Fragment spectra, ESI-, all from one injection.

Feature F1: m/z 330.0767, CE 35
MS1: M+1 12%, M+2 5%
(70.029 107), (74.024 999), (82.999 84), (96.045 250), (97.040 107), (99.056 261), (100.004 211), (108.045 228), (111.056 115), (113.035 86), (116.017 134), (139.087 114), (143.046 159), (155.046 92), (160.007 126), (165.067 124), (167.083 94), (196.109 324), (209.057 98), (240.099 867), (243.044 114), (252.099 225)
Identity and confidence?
C12H16N3O6S-; most likely C12H17N3O6S as [M-H]-. No structure assigned. Confidence 0.97. Eluted at 5.0 min.
Assigned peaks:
  m/z 252.099 C11H14N3O4- (loss of CH2O2S)
  m/z 243.044 C9H11N2O4S- (loss of C3H5NO2)
  m/z 240.099 C10H14N3O4- (loss of C2H2O2S)
  m/z 209.057 C9H9N2O4-
  m/z 196.109 C9H14N3O2-
  m/z 165.067 C8H9N2O2-
  m/z 160.007 C5H6NO3S-
  m/z 155.046 C6H7N2O3-
  m/z 143.046 C5H7N2O3-
  m/z 139.087 C7H11N2O-
  m/z 116.017 C4H6NOS-
  m/z 113.035 C4H5N2O2-
  m/z 111.056 C5H7N2O-
  m/z 108.045 C6H6NO-
  m/z 100.004 C3H2NO3-
  m/z 99.056 C4H7N2O-
  m/z 97.040 C4H5N2O-
  m/z 96.045 C5H6NO-
  m/z 82.999 H3O5-
  m/z 74.024 C2H4NO2-
  m/z 70.029 C3H4NO-

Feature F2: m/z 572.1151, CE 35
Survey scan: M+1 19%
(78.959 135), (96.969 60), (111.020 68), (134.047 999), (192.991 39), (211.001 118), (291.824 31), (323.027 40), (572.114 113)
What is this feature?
C19H23N7O12P-; most likely C19H24N7O12P as [M-H]-. No structure assigned. Confidence 0.99. Eluted at 5.0 min.
Ranked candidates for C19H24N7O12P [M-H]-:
  Nc1ncnc2c1ncn2C1OC(CO)C(OP(=O)(O)OCC2OC(n3ccc(=O)[nH]c3=O)C(O)C2O)C1O 48%
  Uridylyladenosine, Nc1ncnc2c1ncn2C1OC(COP(=O)(O)OC2C(CO)OC(n3ccc(=O)[nH]c3=O)C2O)C(O)C1O 15%
  Nc1ncnc2c1ncn2C1OC(CO)C(O)C1OP(=O)(O)OCC1OC(n2ccc(=O)[nH]c2=O)C(O)C1O 7%
  Nc1ncnc2c1ncn2C1OC(COP(=O)(O)OC2C(O)C(CO)OC2n2ccc(O)nc2=O)C(O)C1O 5%
  something else 25%
Assigned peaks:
  m/z 572.114 precursor
  m/z 211.001 C5H8O7P-
  m/z 134.047 C5H4N5-
  m/z 111.020 C4H3N2O2-
  m/z 96.969 H2O4P-
  m/z 78.959 O3P-

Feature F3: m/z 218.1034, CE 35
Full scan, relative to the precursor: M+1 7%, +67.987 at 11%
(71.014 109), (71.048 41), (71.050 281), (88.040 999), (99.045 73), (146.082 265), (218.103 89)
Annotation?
pantothenic acid, C9H17NO5, [M-H]-, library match (level 2). SMILES C(CC(=O)O)NC(=O)C(O)C(C)(C)CO. (Organooxygen compounds). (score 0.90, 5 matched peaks). Eluted at 5.1 min.
Assigned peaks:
  m/z 218.103 precursor
  m/z 146.082 C6H12NO3- (piece *NC(=O)C(O)C(C)(C)CO)
  m/z 99.045 C5H7O2-
  m/z 88.040 C3H6NO2-
  m/z 71.050 C4H7O- (piece *C(C)(C)CO)
  m/z 71.014 C3H3O2-

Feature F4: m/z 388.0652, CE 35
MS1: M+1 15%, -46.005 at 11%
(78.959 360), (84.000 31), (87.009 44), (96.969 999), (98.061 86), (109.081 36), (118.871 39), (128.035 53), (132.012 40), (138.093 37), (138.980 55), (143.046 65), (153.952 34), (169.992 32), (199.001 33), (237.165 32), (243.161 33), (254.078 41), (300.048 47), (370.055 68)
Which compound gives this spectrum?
Ion formula C11H19NO12P-; adduct and structure open. Confidence 1.00. Eluted at 5.1 min.
Assigned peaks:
  m/z 300.048 C8H15NO9P- (loss of C3H4O3)
  m/z 138.980 C2H4O5P-
  m/z 128.035 C5H6NO3-
  m/z 98.061 C5H8NO-
  m/z 96.969 H2O4P-
  m/z 87.009 C3H3O3-
  m/z 78.959 O3P-

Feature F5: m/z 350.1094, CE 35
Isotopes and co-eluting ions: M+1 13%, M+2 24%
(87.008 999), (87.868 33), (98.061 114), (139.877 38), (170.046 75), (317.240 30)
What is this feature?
C13H20NO10-; most likely C13H21NO10 as [M-H]-. No structure assigned. Likely class: Organooxygen compounds. Confidence 0.95. Eluted at 5.1 min.
Ranked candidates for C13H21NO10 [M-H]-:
  N-Acetyl-9-O-acetylneuraminic acid, CC(=O)NC1C(O)CC(O)(C(=O)O)OC1C(O)C(O)COC(C)=O 47%
  7-O-Acetyl-N-acetylneuraminic acid, CC(=O)NC1C(O)CC(O)(C(=O)O)OC1C(OC(C)=O)C(O)CO 10%
  CC(=O)NC(C(O)CC(=O)C(=O)O)C(O)C(O)C(O)COC(C)=O 5%
  CC(=O)NC1C(O)CC(O)(C(=O)O)OC1C(O)C(CO)OC(C)=O 4%
  CC(=O)NC1C(OC(C)=O)CC(O)(C(=O)O)OC1C(O)C(O)CO 3%
  something else 31%
Assigned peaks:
  m/z 170.046 C7H8NO4-
  m/z 98.061 C5H8NO-
  m/z 87.008 C3H3O3-

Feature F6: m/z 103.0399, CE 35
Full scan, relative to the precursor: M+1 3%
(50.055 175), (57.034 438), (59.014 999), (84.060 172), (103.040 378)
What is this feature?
Ion formula C4H7O3-; adduct and structure open. Confidence 0.99. Eluted at 5.1 min.
Assigned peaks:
  m/z 103.040 precursor
  m/z 59.014 C2H3O2- (loss of C2H4O)
  m/z 57.034 C3H5O- (loss of CH2O2)

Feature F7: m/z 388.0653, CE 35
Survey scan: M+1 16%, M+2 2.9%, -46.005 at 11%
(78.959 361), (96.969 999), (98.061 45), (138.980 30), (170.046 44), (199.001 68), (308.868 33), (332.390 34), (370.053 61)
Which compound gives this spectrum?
Ion formula C11H19NO12P-; adduct and structure open. Likely class: Organooxygen compounds. Confidence 1.00. Eluted at 5.2 min.
Assigned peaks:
  m/z 370.053 C11H17NO11P- (loss of H2O)
  m/z 199.001 C4H8O7P-
  m/z 170.046 C7H8NO4-
  m/z 98.061 C5H8NO-
  m/z 96.969 H2O4P-
  m/z 78.959 O3P-

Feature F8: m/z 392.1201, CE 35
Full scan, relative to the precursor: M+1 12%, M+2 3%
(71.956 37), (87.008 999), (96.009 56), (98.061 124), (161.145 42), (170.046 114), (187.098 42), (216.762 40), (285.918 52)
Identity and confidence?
C15H22NO11-; most likely C15H23NO11 as [M-H]-. No structure assigned. Likely class: Organooxygen compounds. Confidence 0.90. Eluted at 5.2 min.
Ranked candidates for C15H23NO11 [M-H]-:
  CC(=O)NC1C(O)CC(O)(C(=O)O)OC1C(O)C(COC(C)=O)OC(C)=O 18%
  CC(=O)NC1C(O)CC(O)(C(=O)O)OC1C(OC(C)=O)C(O)COC(C)=O 12%
  CC(=O)NC(C(O)CC(=O)C(=O)O)C(O)C(OC(C)=O)C(O)COC(C)=O 3%
  something else 67%
Assigned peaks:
  m/z 170.046 C7H8NO4-
  m/z 98.061 C5H8NO-
  m/z 96.009 C4H2NO2-
  m/z 87.008 C3H3O3-

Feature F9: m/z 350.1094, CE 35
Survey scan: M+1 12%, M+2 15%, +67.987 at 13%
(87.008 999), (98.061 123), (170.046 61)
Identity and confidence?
C13H20NO10-; most likely C13H21NO10 as [M-H]-. No structure assigned. Confidence 0.96. Eluted at 5.2 min.
Ranked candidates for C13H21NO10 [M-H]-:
  N-Acetyl-9-O-acetylneuraminic acid, CC(=O)NC1C(O)CC(O)(C(=O)O)OC1C(O)C(O)COC(C)=O 47%
  7-O-Acetyl-N-acetylneuraminic acid, CC(=O)NC1C(O)CC(O)(C(=O)O)OC1C(OC(C)=O)C(O)CO 10%
  CC(=O)NC(C(O)CC(=O)C(=O)O)C(O)C(O)C(O)COC(C)=O 5%
  CC(=O)NC1C(O)CC(O)(C(=O)O)OC1C(O)C(CO)OC(C)=O 4%
  CC(=O)NC1C(OC(C)=O)CC(O)(C(=O)O)OC1C(O)C(O)CO 3%
  something else 31%
Assigned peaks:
  m/z 170.046 C7H8NO4-
  m/z 98.061 C5H8NO-
  m/z 87.008 C3H3O3-

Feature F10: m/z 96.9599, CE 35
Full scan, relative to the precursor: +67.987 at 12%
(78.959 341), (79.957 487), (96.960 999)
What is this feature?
Ion formula HO4S-; adduct and structure open. Possibly formed in the source. Confidence 0.95. Eluted at 5.2 min.

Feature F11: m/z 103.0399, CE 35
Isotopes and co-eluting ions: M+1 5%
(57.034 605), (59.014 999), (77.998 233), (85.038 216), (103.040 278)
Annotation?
Ion formula C4H7O3-; adduct and structure open. Confidence 0.97. Eluted at 5.2 min.
Assigned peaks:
  m/z 103.040 precursor
  m/z 59.014 C2H3O2- (loss of C2H4O)
  m/z 57.034 C3H5O- (loss of CH2O2)

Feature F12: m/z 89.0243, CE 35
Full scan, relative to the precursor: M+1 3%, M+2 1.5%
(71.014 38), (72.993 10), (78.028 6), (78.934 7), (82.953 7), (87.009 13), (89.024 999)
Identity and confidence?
C3H5O3-; most likely C3H6O3 as [M-H]-. No structure assigned. Confidence 0.94. Eluted at 5.2 min.
Ranked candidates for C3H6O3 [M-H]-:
  Lactic acid, CC(O)C(=O)O 26%
  Dihydroxyacetone, O=C(CO)CO 11%
  2-methyloxirane-2,3-diol, CC1(O)OC1O 3%
  something else 60%
Assigned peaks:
  m/z 89.024 precursor
  m/z 72.993 C2HO3- (loss of CH4)
  m/z 71.014 C3H3O2- (loss of H2O)

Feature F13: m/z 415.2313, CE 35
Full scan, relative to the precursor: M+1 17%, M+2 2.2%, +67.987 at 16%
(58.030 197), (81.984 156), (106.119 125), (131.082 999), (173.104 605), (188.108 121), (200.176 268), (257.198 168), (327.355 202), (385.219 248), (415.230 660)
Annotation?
C17H31N6O6-; most likely C17H32N6O6 as [M-H]-. No structure assigned. Confidence 0.95. Eluted at 5.2 min.
Assigned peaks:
  m/z 415.230 precursor
  m/z 385.219 C16H29N6O5- (loss of CH2O)
  m/z 257.198 C12H25N4O2-
  m/z 200.176 C10H22N3O-
  m/z 188.108 C12H14NO-
  m/z 173.104 C6H13N4O2-
  m/z 131.082 C5H11N2O2-
  m/z 58.030 C2H4NO-

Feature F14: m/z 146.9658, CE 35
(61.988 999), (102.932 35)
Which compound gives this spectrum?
Unassigned. Eluted at 5.2 min.

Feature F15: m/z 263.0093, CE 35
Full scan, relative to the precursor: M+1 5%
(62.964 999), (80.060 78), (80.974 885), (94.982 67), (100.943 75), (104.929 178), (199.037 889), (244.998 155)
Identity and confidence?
Best ion formula, uncertain: C5H13O8P2-. Confidence 0.89. Eluted at 5.2 min.
Assigned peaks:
  m/z 244.998 C5H11O7P2- (loss of H2O)
  m/z 80.974 H2O3P-

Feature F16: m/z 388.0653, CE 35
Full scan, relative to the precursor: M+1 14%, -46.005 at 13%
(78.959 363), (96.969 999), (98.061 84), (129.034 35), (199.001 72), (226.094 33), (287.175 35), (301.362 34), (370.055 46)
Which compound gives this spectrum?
Ion formula C11H19NO12P-; adduct and structure open. Likely class: Organooxygen compounds. Confidence 1.00. Eluted at 5.2 min.
Assigned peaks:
  m/z 199.001 C4H8O7P-
  m/z 98.061 C5H8NO-
  m/z 96.969 H2O4P-
  m/z 78.959 O3P-

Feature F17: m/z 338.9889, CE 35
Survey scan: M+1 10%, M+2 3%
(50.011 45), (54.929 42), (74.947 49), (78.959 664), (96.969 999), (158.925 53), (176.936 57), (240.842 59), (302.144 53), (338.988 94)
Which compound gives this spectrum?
C6H13O12P2-; most likely C6H14O12P2 as [M-H]-. No structure assigned. Likely class: Organooxygen compounds. Confidence 0.97. Eluted at 5.2 min.
Ranked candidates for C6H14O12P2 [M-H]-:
  Fosfructose, O=P(O)(O)OCC1OC(O)(COP(=O)(O)O)C(O)C1O 30%
  1,6-di-O-phosphono-fructose, O=C(COP(=O)(O)O)C(O)C(O)C(O)COP(=O)(O)O 14%
  Fructose 2,6-bisphosphate, O=P(O)(O)OCC1OC(CO)(OP(=O)(O)O)C(O)C1O 13%
  something else 43%
Assigned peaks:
  m/z 338.988 precursor
  m/z 96.969 H2O4P-
  m/z 78.959 O3P-

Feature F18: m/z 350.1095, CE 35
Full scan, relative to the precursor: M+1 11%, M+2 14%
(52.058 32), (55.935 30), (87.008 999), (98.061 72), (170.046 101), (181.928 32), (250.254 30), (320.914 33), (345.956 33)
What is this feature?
C13H20NO10-; most likely C13H21NO10 as [M-H]-. No structure assigned. Likely class: Organooxygen compounds. Confidence 0.94. Eluted at 5.3 min.
Ranked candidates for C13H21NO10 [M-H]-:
  N-Acetyl-9-O-acetylneuraminic acid, CC(=O)NC1C(O)CC(O)(C(=O)O)OC1C(O)C(O)COC(C)=O 47%
  7-O-Acetyl-N-acetylneuraminic acid, CC(=O)NC1C(O)CC(O)(C(=O)O)OC1C(OC(C)=O)C(O)CO 10%
  CC(=O)NC(C(O)CC(=O)C(=O)O)C(O)C(O)C(O)COC(C)=O 5%
  CC(=O)NC1C(O)CC(O)(C(=O)O)OC1C(O)C(CO)OC(C)=O 4%
  CC(=O)NC1C(OC(C)=O)CC(O)(C(=O)O)OC1C(O)C(O)CO 3%
  something else 31%
Assigned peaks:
  m/z 170.046 C7H8NO4-
  m/z 98.061 C5H8NO-
  m/z 87.008 C3H3O3-

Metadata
Organism: Homo sapiens
MS platform: Thermo Fusion Tribrid Orbitrap
Study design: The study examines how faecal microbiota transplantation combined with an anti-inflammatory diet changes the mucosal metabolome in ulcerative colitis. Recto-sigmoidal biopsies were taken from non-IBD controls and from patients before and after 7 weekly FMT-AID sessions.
Clinical group: non-IBD control
Material: colon biopsy
Treatment: none (non-IBD control)
Sample: chromatography: Reversed phase; ACQUITY UPLC CSH C18 (100 x 1 mm, 1.7 um); factor: Control
Data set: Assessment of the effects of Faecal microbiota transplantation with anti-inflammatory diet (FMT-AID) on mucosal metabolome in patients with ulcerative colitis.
